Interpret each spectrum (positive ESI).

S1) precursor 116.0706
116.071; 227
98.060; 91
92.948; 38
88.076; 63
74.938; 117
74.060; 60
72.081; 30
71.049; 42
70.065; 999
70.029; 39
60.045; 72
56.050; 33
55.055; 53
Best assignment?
Likely formula C5H9NO2 ([M+H]+, ion C5H10NO2+). It comes off at 3 s.
Candidates for C5H9NO2 [M+H]+, with the chance of each: Proline, O=C(O)C1CCCN1: 0.28; 4-iminopentanoic acid, CC(=N)CCC(=O)O: 0.06; other: 0.66
Peaks: 116.071 = C5H10NO2+ (precursor); 98.060 = C5H8NO+; 88.076 = C4H10NO+; 74.060 = C3H8NO+; 71.049 = C4H7O+; 70.065 = C4H8N+; 60.045 = C2H6NO+; 55.055 = C4H7+

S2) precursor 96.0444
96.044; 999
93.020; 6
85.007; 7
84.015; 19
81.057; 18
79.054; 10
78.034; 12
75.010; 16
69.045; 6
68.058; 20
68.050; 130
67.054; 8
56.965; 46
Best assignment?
Composition C5H6NO+; not identified further. May be an in-source fragment. It comes off at 19 s.
Peaks: 96.044 = C5H6NO+ (precursor); 78.034 = C5H4N+; 68.050 = C4H6N+

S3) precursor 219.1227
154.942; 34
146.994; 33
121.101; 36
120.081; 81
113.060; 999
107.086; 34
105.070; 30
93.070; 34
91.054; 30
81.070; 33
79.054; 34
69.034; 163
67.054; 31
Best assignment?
Likely formula C10H18O5 ([M+H]+, ion C10H19O5+). It comes off at 22 s.
Peaks: 113.060 = C6H9O2+; 69.034 = C4H5O+

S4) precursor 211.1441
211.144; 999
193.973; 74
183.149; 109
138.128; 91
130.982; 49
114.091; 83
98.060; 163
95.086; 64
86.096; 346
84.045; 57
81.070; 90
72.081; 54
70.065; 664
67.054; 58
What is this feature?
[M+H]+ of C11H18N2O2. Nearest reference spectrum Cyclo(proline-leucine), CC(C)CC1NC(=O)C2CCCN2C1=O; the fit is partial, so an isomer is as likely. It comes off at 31 s.
Peaks: 211.144 = C11H19N2O2+ (precursor); 183.149 = C10H19N2O+; 138.128 = C9H16N+; 114.091 = C6H12NO+; 98.060 = C5H8NO+; 86.096 = C5H12N+; 70.065 = C4H8N+

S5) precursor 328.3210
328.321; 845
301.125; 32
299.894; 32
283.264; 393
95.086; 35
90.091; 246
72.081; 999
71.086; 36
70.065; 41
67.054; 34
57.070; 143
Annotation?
Likely formula C20H41NO2 ([M+H]+, ion C20H42NO2+). It comes off at 72 s.
Candidates for C20H41NO2 [M+H]+, with the chance of each: 2-(dimethylamino)ethyl hexadecanoate, CCCCCCCCCCCCCCCC(=O)OCCN(C)C: 0.16; 1-(dimethylamino)ethyl hexadecanoate, CCCCCCCCCCCCCCCC(=O)OC(C)N(C)C: 0.09; other: 0.75
Peaks: 328.321 = C20H42NO2+ (precursor); 283.264 = C18H35O2+; 90.091 = C4H12NO+; 72.081 = C4H10N+; 70.065 = C4H8N+; 57.070 = C4H9+

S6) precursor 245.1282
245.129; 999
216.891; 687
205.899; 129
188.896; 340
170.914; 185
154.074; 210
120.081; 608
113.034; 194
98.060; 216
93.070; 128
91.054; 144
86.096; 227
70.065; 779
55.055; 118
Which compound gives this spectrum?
Likely formula C14H16N2O2 ([M+H]+, ion C14H17N2O2+). It comes off at 79 s.
Candidates for C14H16N2O2 [M+H]+, with the chance of each: cyclo(L-Phe-D-Pro), O=C1NC(Cc2ccccc2)C(=O)N2CCCC12: 0.22; 6-benzyl-1-prop-2-enylpiperazine-2,5-dione, C=CCN1C(=O)CNC(=O)C1Cc1ccccc1: 0.04; O=C1NC(=O)C(Cc2ccccc2)N2CCCC12: 0.03; other: 0.71
Peaks: 245.129 = C14H17N2O2+ (precursor); 154.074 = C7H10N2O2+•; 120.081 = C8H10N+; 113.034 = C4H5N2O2+; 98.060 = C5H8NO+; 93.070 = C7H9+; 91.054 = C7H7+; 86.096 = C5H12N+; 70.065 = C4H8N+; 55.055 = C4H7+

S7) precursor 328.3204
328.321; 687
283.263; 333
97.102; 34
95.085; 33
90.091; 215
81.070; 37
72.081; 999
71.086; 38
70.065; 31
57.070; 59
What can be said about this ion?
Likely formula C20H41NO2 ([M+H]+, ion C20H42NO2+). Class: Fatty Acyls. It comes off at 115 s.
Candidates for C20H41NO2 [M+H]+, with the chance of each: 2-(dimethylamino)ethyl hexadecanoate, CCCCCCCCCCCCCCCC(=O)OCCN(C)C: 0.16; 1-(dimethylamino)ethyl hexadecanoate, CCCCCCCCCCCCCCCC(=O)OC(C)N(C)C: 0.09; other: 0.75
Peaks: 328.321 = C20H42NO2+ (precursor); 283.263 = C18H35O2+; 90.091 = C4H12NO+; 72.081 = C4H10N+; 57.070 = C4H9+

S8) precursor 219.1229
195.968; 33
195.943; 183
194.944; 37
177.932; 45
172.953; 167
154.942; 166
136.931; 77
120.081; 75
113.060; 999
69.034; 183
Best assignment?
Likely formula C10H18O5 ([M+H]+, ion C10H19O5+). It comes off at 132 s.
Peaks: 113.060 = C6H9O2+; 69.034 = C4H5O+

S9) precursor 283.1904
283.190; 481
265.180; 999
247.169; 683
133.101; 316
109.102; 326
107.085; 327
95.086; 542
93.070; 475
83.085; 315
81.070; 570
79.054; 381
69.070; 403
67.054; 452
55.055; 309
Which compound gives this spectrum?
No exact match. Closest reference: FA 18:2;O3 ([M+H-H2O]+ 311.2217), shifted by -28.0313 (-C2H4). That gives C16H27O4+. The link is tentative. It comes off at 153 s.
Peaks: 283.190 = C16H27O4+ (precursor); 265.180 = C16H25O3+; 247.169 = C16H23O2+; 133.101 = C10H13+; 109.102 = C8H13+; 107.085 = C8H11+; 95.086 = C7H11+; 93.070 = C7H9+; 83.085 = C6H11+; 81.070 = C6H9+; 79.054 = C6H7+; 69.070 = C5H9+; 67.054 = C5H7+; 55.055 = C4H7+

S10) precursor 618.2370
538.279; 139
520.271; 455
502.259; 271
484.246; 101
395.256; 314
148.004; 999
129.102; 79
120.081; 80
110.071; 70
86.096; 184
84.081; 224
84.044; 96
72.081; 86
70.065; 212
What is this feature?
Likely formula C26H45NO10S2 ([M+Na]+, ion C26H45NNaO10S2+). It comes off at 153 s.
Candidates for C26H45NO10S2 [M+Na]+, with the chance of each: 3-Sulfocholyltaurine, CC(CCC(=O)NCCS(=O)(=O)O)C1CCC2C3C(O)CC4CC(OS(=O)(=O)O)CCC4(C)C3CC(O)C12C: 0.08; CC(CCC(=O)NCCS(=O)(=O)O)C1CCC2C3C(OS(=O)(=O)O)C(O)C4CC(O)CCC4(C)C3CCC12C: 0.03; other: 0.89
Peaks: 520.271 = C26H43NNaO6S+; 502.259 = C25H42O8S+•; 120.081 = C8H10N+; 86.096 = C5H12N+; 84.081 = C5H10N+; 84.044 = C4H6NO+; 72.081 = C4H10N+; 70.065 = C4H8N+

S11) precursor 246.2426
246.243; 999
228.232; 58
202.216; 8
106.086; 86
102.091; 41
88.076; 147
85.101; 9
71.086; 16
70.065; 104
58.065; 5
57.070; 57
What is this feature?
Composition C14H32NO2+; not identified further. It comes off at 154 s.
Peaks: 246.243 = C14H32NO2+ (precursor); 228.232 = C14H30NO+; 202.216 = C12H28NO+; 85.101 = C6H13+; 71.086 = C5H11+; 57.070 = C4H9+

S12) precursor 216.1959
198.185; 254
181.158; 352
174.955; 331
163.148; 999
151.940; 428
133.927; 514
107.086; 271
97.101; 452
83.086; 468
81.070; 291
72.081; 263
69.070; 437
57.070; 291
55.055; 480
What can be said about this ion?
Composition C12H26NO2+; not identified further. It comes off at 156 s.
Candidates for C12H25NO2 [M+H]+, with the chance of each: 12-hydroxydodecanamide, NC(=O)CCCCCCCCCCCO: 0.15; 3-hydroxydodecanamide, CCCCCCCCCC(O)CC(N)=O: 0.07; other: 0.78
Peaks: 198.185 = C12H24NO+; 181.158 = C12H21O+; 163.148 = C12H19+; 107.086 = C8H11+; 97.101 = C7H13+; 83.086 = C6H11+; 81.070 = C6H9+; 72.081 = C4H10N+; 69.070 = C5H9+; 57.070 = C4H9+; 55.055 = C4H7+

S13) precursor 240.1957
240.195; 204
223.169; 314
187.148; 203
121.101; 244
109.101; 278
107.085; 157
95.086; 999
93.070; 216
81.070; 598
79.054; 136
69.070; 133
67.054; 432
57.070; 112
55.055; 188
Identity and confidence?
Composition C14H26NO2+; not identified further. It comes off at 165 s.
Peaks: 240.195 = C14H26NO2+ (precursor); 223.169 = C14H23O2+; 187.148 = C14H19+; 121.101 = C9H13+; 109.101 = C8H13+; 107.085 = C8H11+; 95.086 = C7H11+; 93.070 = C7H9+; 81.070 = C6H9+; 79.054 = C6H7+; 69.070 = C5H9+; 67.054 = C5H7+; 57.070 = C4H9+; 55.055 = C4H7+

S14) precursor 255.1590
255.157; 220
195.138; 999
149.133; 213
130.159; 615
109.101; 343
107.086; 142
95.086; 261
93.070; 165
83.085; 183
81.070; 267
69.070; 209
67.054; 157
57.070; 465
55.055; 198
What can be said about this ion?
Composition C14H23O4+; not identified further. It comes off at 165 s.
Peaks: 255.157 = C14H23O4+ (precursor); 195.138 = C12H19O2+; 149.133 = C11H17+; 109.101 = C8H13+; 107.086 = C8H11+; 95.086 = C7H11+; 93.070 = C7H9+; 83.085 = C6H11+; 81.070 = C6H9+; 69.070 = C5H9+; 67.054 = C5H7+; 57.070 = C4H9+; 55.055 = C4H7+

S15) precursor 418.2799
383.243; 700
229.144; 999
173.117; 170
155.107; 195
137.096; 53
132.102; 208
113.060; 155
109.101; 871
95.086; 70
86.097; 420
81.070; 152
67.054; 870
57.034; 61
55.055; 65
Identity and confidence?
Composition C21H40NO7+; not identified further. It comes off at 169 s.
Peaks: 383.243 = C21H35O6+; 229.144 = C12H21O4+; 173.117 = C9H17O3+; 155.107 = C9H15O2+; 137.096 = C9H13O+; 113.060 = C6H9O2+; 109.101 = C8H13+; 95.086 = C7H11+; 81.070 = C6H9+; 67.054 = C5H7+; 57.034 = C3H5O+; 55.055 = C4H7+

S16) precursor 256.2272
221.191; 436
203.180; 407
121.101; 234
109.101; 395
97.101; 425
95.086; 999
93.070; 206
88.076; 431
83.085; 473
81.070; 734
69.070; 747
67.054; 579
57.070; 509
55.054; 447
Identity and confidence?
Composition C15H30NO2+; not identified further. It comes off at 172 s.
Peaks: 221.191 = C15H25O+; 203.180 = C15H23+; 121.101 = C9H13+; 109.101 = C8H13+; 97.101 = C7H13+; 95.086 = C7H11+; 93.070 = C7H9+; 83.085 = C6H11+; 81.070 = C6H9+; 69.070 = C5H9+; 67.054 = C5H7+; 57.070 = C4H9+; 55.054 = C4H7+

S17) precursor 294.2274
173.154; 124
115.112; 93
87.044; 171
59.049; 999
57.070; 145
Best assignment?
Likely formula C14H28O5 ([M+NH4]+, ion C14H32NO5+). It comes off at 175 s.
Peaks: 173.154 = C10H21O2+; 115.112 = C7H15O+; 87.044 = C4H7O2+; 59.049 = C3H7O+; 57.070 = C4H9+

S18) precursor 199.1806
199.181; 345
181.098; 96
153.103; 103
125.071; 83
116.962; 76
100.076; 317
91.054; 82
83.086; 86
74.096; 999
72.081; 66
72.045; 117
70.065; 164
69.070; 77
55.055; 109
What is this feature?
Likely formula C11H22N2O ([M+H]+, ion C11H23N2O+). It comes off at 183 s.
Candidates for C11H22N2O [M+H]+, with the chance of each: 3-cyclohexyl-1,1-diethylurea, CCN(CC)C(=O)NC1CCCCC1: 0.39; 3-(cyclopentylmethyl)-1,1-diethylurea, CCN(CC)C(=O)NCC1CCCC1: 0.03; other: 0.58
Peaks: 199.181 = C11H23N2O+ (precursor); 100.076 = C5H10NO+; 91.054 = C7H7+; 83.086 = C6H11+; 74.096 = C4H12N+; 72.081 = C4H10N+; 72.045 = C3H6NO+; 70.065 = C4H8N+; 69.070 = C5H9+; 55.055 = C4H7+

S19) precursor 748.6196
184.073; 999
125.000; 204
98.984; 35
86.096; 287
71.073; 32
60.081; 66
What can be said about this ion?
[M+H]+ of PC O-34:0, C42H86NO7P (rule-based lipid annotation). Sum composition; the individual chains are not resolved. It comes off at 190 s.
Peaks: 184.073 = C5H15NO4P+; 125.000 = C2H6O4P+; 86.096 = C5H12N+; 60.081 = C3H10N+

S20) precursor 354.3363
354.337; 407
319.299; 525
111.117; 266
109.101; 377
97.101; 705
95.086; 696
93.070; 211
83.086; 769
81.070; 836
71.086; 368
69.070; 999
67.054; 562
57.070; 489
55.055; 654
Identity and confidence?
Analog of FA 22:1 amide; mass difference +15.9949, +O. Formula C22H43NO2, [M+H]+. Suggests an extra oxygen (hydroxylated or oxidized form). The scaffold is a hypothesis. It comes off at 196 s.
Peaks: 354.337 = C22H44NO2+ (precursor); 319.299 = C22H39O+; 111.117 = C8H15+; 109.101 = C8H13+; 97.101 = C7H13+; 95.086 = C7H11+; 93.070 = C7H9+; 83.086 = C6H11+; 81.070 = C6H9+; 71.086 = C5H11+; 69.070 = C5H9+; 67.054 = C5H7+; 57.070 = C4H9+; 55.055 = C4H7+

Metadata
Mass spectrometer: Q Exactive
This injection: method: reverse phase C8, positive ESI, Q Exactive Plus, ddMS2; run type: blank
Data set: Mice GIMap Large-Intestine Positive
Accession: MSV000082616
